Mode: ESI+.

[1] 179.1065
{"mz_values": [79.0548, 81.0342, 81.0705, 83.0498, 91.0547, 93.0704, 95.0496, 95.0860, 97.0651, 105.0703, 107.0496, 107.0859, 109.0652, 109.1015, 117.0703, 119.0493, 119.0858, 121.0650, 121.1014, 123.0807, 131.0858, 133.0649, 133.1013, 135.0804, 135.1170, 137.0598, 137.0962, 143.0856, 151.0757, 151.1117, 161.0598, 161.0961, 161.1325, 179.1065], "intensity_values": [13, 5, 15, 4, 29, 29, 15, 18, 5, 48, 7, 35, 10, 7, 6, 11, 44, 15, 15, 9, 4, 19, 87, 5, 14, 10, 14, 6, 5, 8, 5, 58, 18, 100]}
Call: The ion is C11H15O2+. May be an in-source fragment. Eluted at 7.1 min.
Peaks: 179.1065 = C11H15O2+ (precursor) | 161.0961 = C11H13O+ (loss of H2O) | 151.1117 = C10H15O+ (loss of CO) | 151.0757 = C9H11O2+ (loss of C2H4) | 143.0856 = C11H11+ (loss of 2 H2O) | 137.0962 = C9H13O+ (loss of C2H2O) | 137.0598 = C8H9O2+ (loss of C3H6) | 135.1170 = C10H15+ (loss of CO2) | 135.0804 = C9H11O+ (loss of C2H4O) | 133.0649 = C9H9O+ (loss of C2H6O) | 121.0650 = C8H9O+ (loss of C3H6O) | 119.0858 = C9H11+ (loss of C2H4O2) | 119.0493 = C8H7O+ (loss of C3H8O) | 117.0703 = C9H9+ (loss of C2H6O2) | 109.1015 = C8H13+ (loss of C3H2O2) | 109.0652 = C7H9O+ (loss of C4H6O) | 107.0859 = C8H11+ (loss of C3H4O2) | 107.0496 = C7H7O+ (loss of C4H8O) | 105.0703 = C8H9+ (loss of C3H6O2) | 97.0651 = C6H9O+ (loss of C5H6O) | 95.0860 = C7H11+ (loss of C4H4O2) | 95.0496 = C6H7O+ (loss of C5H8O) | 93.0704 = C7H9+ (loss of C4H6O2) | 91.0547 = C7H7+ (loss of C4H8O2) | 83.0498 = C5H7O+ (loss of C6H8O) | 81.0705 = C6H9+ (loss of C5H6O2) | 81.0342 = C5H5O+ (loss of C6H10O) | 79.0548 = C6H7+ (loss of C5H8O2)

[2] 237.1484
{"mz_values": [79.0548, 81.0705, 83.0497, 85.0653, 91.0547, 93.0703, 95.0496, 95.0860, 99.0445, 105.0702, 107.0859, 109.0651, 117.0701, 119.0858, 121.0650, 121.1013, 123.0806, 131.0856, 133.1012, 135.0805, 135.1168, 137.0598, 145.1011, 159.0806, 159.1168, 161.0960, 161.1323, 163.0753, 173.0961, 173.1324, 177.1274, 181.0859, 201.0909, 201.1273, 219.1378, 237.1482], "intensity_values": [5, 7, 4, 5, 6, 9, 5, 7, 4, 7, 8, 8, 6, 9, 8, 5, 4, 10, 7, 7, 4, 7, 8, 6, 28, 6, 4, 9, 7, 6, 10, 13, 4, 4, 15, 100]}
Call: C14H21O3+; most likely C14H20O3 as [M+H]+. No structure assigned. Eluted at 6.5 min.
Peaks: 237.1482 = C14H21O3+ (precursor) | 219.1378 = C14H19O2+ (loss of H2O) | 201.1273 = C14H17O+ (loss of 2 H2O) | 181.0859 = C10H13O3+ (loss of C4H8) | 177.1274 = C12H17O+ (loss of C2H4O2) | 173.1324 = C13H17+ (loss of CH2O2 + H2O) | 173.0961 = C12H13O+ (loss of C2H8O2) | 163.0753 = C10H11O2+ (loss of C4H10O) | 161.1323 = C12H17+ (loss of C2H4O3) | 161.0960 = C11H13O+ (loss of C3H8O2) | 159.1168 = C12H15+ (loss of C2H6O3) | 159.0806 = C11H11O+ (loss of C3H10O2) | 137.0598 = C8H9O2+ (loss of C6H12O) | 135.1168 = C10H15+ (loss of C4H6O3) | 135.0805 = C9H11O+ (loss of C5H10O2) | 121.0650 = C8H9O+ (loss of C6H12O2) | 119.0858 = C9H11+ (loss of C5H10O3) | 117.0701 = C9H9+ (loss of C5H12O3) | 109.0651 = C7H9O+ (loss of C7H12O2) | 107.0859 = C8H11+ (loss of C6H10O3) | 105.0702 = C8H9+ (loss of C6H12O3) | 99.0445 = C5H7O2+ (loss of C9H14O) | 95.0860 = C7H11+ (loss of C7H10O3) | 95.0496 = C6H7O+ (loss of C8H14O2) | 93.0703 = C7H9+ (loss of C7H12O3) | 91.0547 = C7H7+ (loss of C7H14O3) | 85.0653 = C5H9O+ (loss of C9H12O2) | 83.0497 = C5H7O+ (loss of C9H14O2) | 81.0705 = C6H9+ (loss of C8H12O3) | 79.0548 = C6H7+ (loss of C8H14O3)

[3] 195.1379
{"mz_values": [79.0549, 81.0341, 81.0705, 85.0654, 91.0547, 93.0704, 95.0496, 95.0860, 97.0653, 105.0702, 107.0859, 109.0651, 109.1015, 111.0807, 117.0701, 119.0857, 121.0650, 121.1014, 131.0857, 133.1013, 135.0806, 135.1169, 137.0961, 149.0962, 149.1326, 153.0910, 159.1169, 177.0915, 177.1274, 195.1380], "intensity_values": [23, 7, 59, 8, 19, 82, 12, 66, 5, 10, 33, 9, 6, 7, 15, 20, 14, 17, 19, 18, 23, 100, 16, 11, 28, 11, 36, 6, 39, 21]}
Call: The ion is C12H19O2+. Eluted at 6.9 min.
Peaks: 195.1380 = C12H19O2+ (precursor) | 177.1274 = C12H17O+ (loss of H2O) | 159.1169 = C12H15+ (loss of 2 H2O) | 153.0910 = C9H13O2+ (loss of C3H6) | 149.1326 = C11H17+ (loss of CH2O2) | 149.0962 = C10H13O+ (loss of C2H6O) | 137.0961 = C9H13O+ (loss of C3H6O) | 135.1169 = C10H15+ (loss of C2H4O2) | 135.0806 = C9H11O+ (loss of C3H8O) | 121.0650 = C8H9O+ (loss of C4H10O) | 119.0857 = C9H11+ (loss of C3H8O2) | 117.0701 = C9H9+ (loss of C3H10O2) | 111.0807 = C7H11O+ (loss of C5H8O) | 109.1015 = C8H13+ (loss of C4H6O2) | 109.0651 = C7H9O+ (loss of C5H10O) | 107.0859 = C8H11+ (loss of C4H8O2) | 105.0702 = C8H9+ (loss of C4H10O2) | 97.0653 = C6H9O+ (loss of C6H10O) | 95.0860 = C7H11+ (loss of C5H8O2) | 95.0496 = C6H7O+ (loss of C6H12O) | 93.0704 = C7H9+ (loss of C5H10O2) | 91.0547 = C7H7+ (loss of C5H12O2) | 85.0654 = C5H9O+ (loss of C7H10O) | 81.0705 = C6H9+ (loss of C6H10O2) | 81.0341 = C5H5O+ (loss of C7H14O) | 79.0549 = C6H7+ (loss of C6H12O2)

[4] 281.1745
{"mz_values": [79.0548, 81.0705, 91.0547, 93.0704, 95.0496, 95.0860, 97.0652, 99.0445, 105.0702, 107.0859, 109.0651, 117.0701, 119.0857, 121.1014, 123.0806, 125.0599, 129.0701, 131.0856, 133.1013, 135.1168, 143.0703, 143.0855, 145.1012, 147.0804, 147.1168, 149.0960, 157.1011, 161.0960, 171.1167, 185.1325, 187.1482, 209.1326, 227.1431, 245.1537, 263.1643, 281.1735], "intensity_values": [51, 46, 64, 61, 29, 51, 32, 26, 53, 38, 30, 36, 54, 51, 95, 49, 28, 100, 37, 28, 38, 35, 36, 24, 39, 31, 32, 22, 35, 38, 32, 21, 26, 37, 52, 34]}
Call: The ion is C16H25O4+. Eluted at 6.9 min.
Peaks: 281.1735 = C16H25O4+ (precursor) | 263.1643 = C16H23O3+ (loss of H2O) | 245.1537 = C16H21O2+ (loss of 2 H2O) | 227.1431 = C16H19O+ (loss of 3 H2O) | 209.1326 = C16H17+ (loss of H8O4) | 187.1482 = C14H19+ (loss of C2H6O4) | 185.1325 = C14H17+ (loss of C2H8O4) | 171.1167 = C13H15+ (loss of C3H10O4) | 161.0960 = C11H13O+ (loss of C5H12O3) | 149.0960 = C10H13O+ (loss of C6H12O3) | 147.1168 = C11H15+ (loss of C5H10O4) | 147.0804 = C10H11O+ (loss of C6H14O3) | 143.0855 = C11H11+ (loss of C5H14O4) | 143.0703 = C7H11O3+ (loss of C9H14O) | 135.1168 = C10H15+ (loss of C6H10O4) | 129.0701 = C10H9+ (loss of C6H16O4) | 125.0599 = C7H9O2+ (loss of C9H16O2) | 119.0857 = C9H11+ (loss of C7H14O4) | 117.0701 = C9H9+ (loss of C7H16O4) | 109.0651 = C7H9O+ (loss of C9H16O3) | 107.0859 = C8H11+ (loss of C8H14O4) | 105.0702 = C8H9+ (loss of C8H16O4) | 99.0445 = C5H7O2+ (loss of C11H18O2) | 97.0652 = C6H9O+ (loss of C10H16O3) | 95.0860 = C7H11+ (loss of C9H14O4) | 95.0496 = C6H7O+ (loss of C10H18O3) | 93.0704 = C7H9+ (loss of C9H16O4) | 91.0547 = C7H7+ (loss of C9H18O4) | 81.0705 = C6H9+ | 79.0548 = C6H7+

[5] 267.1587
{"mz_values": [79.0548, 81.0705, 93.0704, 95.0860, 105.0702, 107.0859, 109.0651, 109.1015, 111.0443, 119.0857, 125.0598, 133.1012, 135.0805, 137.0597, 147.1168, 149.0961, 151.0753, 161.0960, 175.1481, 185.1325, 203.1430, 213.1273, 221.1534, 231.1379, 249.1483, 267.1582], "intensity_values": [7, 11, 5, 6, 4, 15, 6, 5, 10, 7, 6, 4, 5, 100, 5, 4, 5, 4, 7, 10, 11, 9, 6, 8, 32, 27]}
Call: The ion is C15H23O4+. Eluted at 7.3 min.
Peaks: 267.1582 = C15H23O4+ (precursor) | 249.1483 = C15H21O3+ (loss of H2O) | 231.1379 = C15H19O2+ (loss of 2 H2O) | 221.1534 = C14H21O2+ (loss of CH2O2) | 213.1273 = C15H17O+ (loss of 3 H2O) | 203.1430 = C14H19O+ (loss of CH2O2 + H2O) | 185.1325 = C14H17+ (loss of CH6O4) | 175.1481 = C13H19+ (loss of C2H4O4) | 161.0960 = C11H13O+ (loss of C4H10O3) | 151.0753 = C9H11O2+ (loss of C6H12O2) | 149.0961 = C10H13O+ (loss of C5H10O3) | 147.1168 = C11H15+ (loss of C4H8O4) | 137.0597 = C8H9O2+ (loss of C7H14O2) | 135.0805 = C9H11O+ (loss of C6H12O3) | 125.0598 = C7H9O2+ (loss of C8H14O2) | 119.0857 = C9H11+ (loss of C6H12O4) | 111.0443 = C6H7O2+ (loss of C9H16O2) | 109.1015 = C8H13+ (loss of C7H10O4) | 109.0651 = C7H9O+ (loss of C8H14O3) | 107.0859 = C8H11+ (loss of C7H12O4) | 105.0702 = C8H9+ (loss of C7H14O4) | 95.0860 = C7H11+ (loss of C8H12O4) | 93.0704 = C7H9+ (loss of C8H14O4) | 81.0705 = C6H9+ (loss of C9H14O4) | 79.0548 = C6H7+ (loss of C9H16O4)

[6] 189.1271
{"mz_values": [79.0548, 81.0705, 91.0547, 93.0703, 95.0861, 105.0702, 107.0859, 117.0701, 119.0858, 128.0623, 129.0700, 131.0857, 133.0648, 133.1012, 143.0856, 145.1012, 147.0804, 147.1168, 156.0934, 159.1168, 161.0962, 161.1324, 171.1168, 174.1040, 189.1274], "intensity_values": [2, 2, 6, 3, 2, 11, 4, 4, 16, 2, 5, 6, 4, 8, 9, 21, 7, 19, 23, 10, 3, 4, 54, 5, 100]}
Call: The ion is C13H17O+. Eluted at 7.3 min.
Peaks: 189.1274 = C13H17O+ (precursor) | 171.1168 = C13H15+ (loss of H2O) | 161.1324 = C12H17+ (loss of CO) | 161.0962 = C11H13O+ (loss of C2H4) | 159.1168 = C12H15+ (loss of CH2O) | 156.0934 = C12H12+• | 147.1168 = C11H15+ (loss of C2H2O) | 147.0804 = C10H11O+ (loss of C3H6) | 143.0856 = C11H11+ (loss of C2H6O) | 133.0648 = C9H9O+ (loss of C4H8) | 129.0700 = C10H9+ (loss of C3H8O) | 119.0858 = C9H11+ (loss of C4H6O) | 117.0701 = C9H9+ (loss of C4H8O) | 107.0859 = C8H11+ (loss of C5H6O) | 105.0702 = C8H9+ (loss of C5H8O) | 95.0861 = C7H11+ (loss of C6H6O) | 93.0703 = C7H9+ (loss of C6H8O) | 91.0547 = C7H7+ (loss of C6H10O) | 81.0705 = C6H9+ (loss of C7H8O) | 79.0548 = C6H7+ (loss of C7H10O)

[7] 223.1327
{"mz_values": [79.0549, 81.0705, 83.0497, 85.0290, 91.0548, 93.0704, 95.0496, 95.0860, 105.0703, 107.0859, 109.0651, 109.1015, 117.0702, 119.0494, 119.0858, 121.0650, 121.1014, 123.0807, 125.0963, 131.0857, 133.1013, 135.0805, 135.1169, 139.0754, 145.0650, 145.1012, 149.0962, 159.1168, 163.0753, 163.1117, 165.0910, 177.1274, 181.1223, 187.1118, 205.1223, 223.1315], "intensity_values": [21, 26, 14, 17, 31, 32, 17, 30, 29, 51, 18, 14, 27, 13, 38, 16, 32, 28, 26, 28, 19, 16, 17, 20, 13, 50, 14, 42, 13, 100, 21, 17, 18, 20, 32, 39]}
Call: The ion is C13H19O3+. Eluted at 6.6 min.
Peaks: 223.1315 = C13H19O3+ (precursor) | 205.1223 = C13H17O2+ (loss of H2O) | 187.1118 = C13H15O+ (loss of 2 H2O) | 181.1223 = C11H17O2+ (loss of C2H2O) | 177.1274 = C12H17O+ (loss of CH2O2) | 165.0910 = C10H13O2+ (loss of C3H6O) | 163.1117 = C11H15O+ (loss of C2H4O2) | 163.0753 = C10H11O2+ (loss of C3H8O) | 159.1168 = C12H15+ (loss of CH2O2 + H2O) | 149.0962 = C10H13O+ (loss of C3H6O2) | 145.0650 = C10H9O+ (loss of C3H10O2) | 139.0754 = C8H11O2+ (loss of C5H8O) | 135.1169 = C10H15+ (loss of C3H4O3) | 135.0805 = C9H11O+ (loss of C4H8O2) | 125.0963 = C8H13O+ (loss of C5H6O2) | 121.0650 = C8H9O+ (loss of C5H10O2) | 119.0858 = C9H11+ (loss of C4H8O3) | 119.0494 = C8H7O+ (loss of C5H12O2) | 117.0702 = C9H9+ (loss of C4H10O3) | 109.1015 = C8H13+ (loss of C5H6O3) | 109.0651 = C7H9O+ (loss of C6H10O2) | 107.0859 = C8H11+ (loss of C5H8O3) | 105.0703 = C8H9+ (loss of C5H10O3) | 95.0860 = C7H11+ (loss of C6H8O3) | 95.0496 = C6H7O+ (loss of C7H12O2) | 93.0704 = C7H9+ (loss of C6H10O3) | 91.0548 = C7H7+ (loss of C6H12O3) | 85.0290 = C4H5O2+ (loss of C9H14O) | 83.0497 = C5H7O+ (loss of C8H12O2) | 81.0705 = C6H9+ (loss of C7H10O3) | 79.0549 = C6H7+ (loss of C7H12O3)

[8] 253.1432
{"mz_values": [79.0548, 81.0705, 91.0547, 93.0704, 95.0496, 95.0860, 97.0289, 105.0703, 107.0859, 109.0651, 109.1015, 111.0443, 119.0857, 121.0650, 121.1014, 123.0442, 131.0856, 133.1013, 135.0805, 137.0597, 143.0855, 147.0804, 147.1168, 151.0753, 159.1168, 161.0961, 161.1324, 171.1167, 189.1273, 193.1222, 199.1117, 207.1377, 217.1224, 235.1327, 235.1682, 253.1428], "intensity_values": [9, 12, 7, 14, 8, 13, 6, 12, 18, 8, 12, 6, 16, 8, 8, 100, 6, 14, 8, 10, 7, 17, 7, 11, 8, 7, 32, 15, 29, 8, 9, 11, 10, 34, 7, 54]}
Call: The ion is C14H21O4+. Eluted at 6.7 min.
Peaks: 253.1428 = C14H21O4+ (precursor) | 235.1327 = C14H19O3+ (loss of H2O) | 217.1224 = C14H17O2+ (loss of 2 H2O) | 207.1377 = C13H19O2+ (loss of CH2O2) | 199.1117 = C14H15O+ (loss of 3 H2O) | 193.1222 = C12H17O2+ (loss of C2H4O2) | 189.1273 = C13H17O+ (loss of CH2O2 + H2O) | 171.1167 = C13H15+ (loss of CH6O4) | 161.1324 = C12H17+ (loss of C2H4O4) | 161.0961 = C11H13O+ (loss of C3H8O3) | 159.1168 = C12H15+ (loss of C2H6O4) | 151.0753 = C9H11O2+ (loss of C5H10O2) | 147.1168 = C11H15+ (loss of C3H6O4) | 147.0804 = C10H11O+ (loss of C4H10O3) | 143.0855 = C11H11+ (loss of C3H10O4) | 137.0597 = C8H9O2+ (loss of C6H12O2) | 135.0805 = C9H11O+ (loss of C5H10O3) | 123.0442 = C7H7O2+ (loss of C7H14O2) | 121.0650 = C8H9O+ (loss of C6H12O3) | 119.0857 = C9H11+ (loss of C5H10O4) | 111.0443 = C6H7O2+ (loss of C8H14O2) | 109.1015 = C8H13+ (loss of C6H8O4) | 109.0651 = C7H9O+ (loss of C7H12O3) | 107.0859 = C8H11+ (loss of C6H10O4) | 105.0703 = C8H9+ (loss of C6H12O4) | 97.0289 = C5H5O2+ (loss of C9H16O2) | 95.0860 = C7H11+ (loss of C7H10O4) | 95.0496 = C6H7O+ (loss of C8H14O3) | 93.0704 = C7H9+ (loss of C7H12O4) | 91.0547 = C7H7+ (loss of C7H14O4) | 81.0705 = C6H9+ (loss of C8H12O4) | 79.0548 = C6H7+ (loss of C8H14O4)

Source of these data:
Source given for the study: environmental samples
MS platform: Q Exactive
Material: seawater dissolved organic matter
Extract: PPL solid-phase extraction
Method: positive mode
Setting: sea foam
Study: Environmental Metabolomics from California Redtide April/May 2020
